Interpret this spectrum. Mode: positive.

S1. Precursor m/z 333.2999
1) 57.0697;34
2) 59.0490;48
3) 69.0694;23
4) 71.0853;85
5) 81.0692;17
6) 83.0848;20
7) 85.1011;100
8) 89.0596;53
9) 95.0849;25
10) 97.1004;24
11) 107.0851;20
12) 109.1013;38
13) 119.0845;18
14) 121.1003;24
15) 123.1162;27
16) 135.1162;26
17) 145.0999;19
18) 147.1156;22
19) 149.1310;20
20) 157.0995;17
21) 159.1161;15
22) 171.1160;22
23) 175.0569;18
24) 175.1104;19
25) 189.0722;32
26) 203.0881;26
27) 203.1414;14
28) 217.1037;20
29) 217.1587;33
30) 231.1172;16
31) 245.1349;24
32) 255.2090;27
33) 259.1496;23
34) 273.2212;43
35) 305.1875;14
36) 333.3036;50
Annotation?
Ion formula C19H41O4+; adduct and structure open. Estimated probability 0.92. Retention 20.5 min.
Possible structures for C19H40O4 [M+H]+ (probability): 1-O-(2R-hydroxy-hexadecyl)-glycerol, CCCCCCCCCCCCCCC(O)COCC(O)CO (0.07); nonadecane-1,2,3,4-tetrol, CCCCCCCCCCCCCCCC(O)C(O)C(O)CO (0.06); 2,2-bis(hydroxymethyl)heptadecane-1,3-diol, CCCCCCCCCCCCCCC(O)C(CO)(CO)CO (0.05); something else (0.82)
Peaks: m/z 57.0697 C4H9+; m/z 59.0490 C3H7O+; m/z 69.0694 C5H9+; m/z 71.0853 C5H11+; m/z 81.0692 C6H9+; m/z 83.0848 C6H11+; m/z 85.1011 C6H13+; m/z 95.0849 C7H11+; m/z 97.1004 C7H13+; m/z 107.0851 C8H11+; m/z 109.1013 C8H13+; m/z 119.0845 C9H11+; m/z 121.1003 C9H13+; m/z 123.1162 C9H15+; m/z 135.1162 C10H15+ (C9H26O4 lost); m/z 333.3036 precursor

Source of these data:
Source given for the study: environmental samples
Mass spectrometer: Q Exactive
Preparation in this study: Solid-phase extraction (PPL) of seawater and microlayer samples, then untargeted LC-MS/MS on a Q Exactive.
Material: filter
Setting: seaspray mesocosm
Extract: solid-phase extraction (PPL)
Project: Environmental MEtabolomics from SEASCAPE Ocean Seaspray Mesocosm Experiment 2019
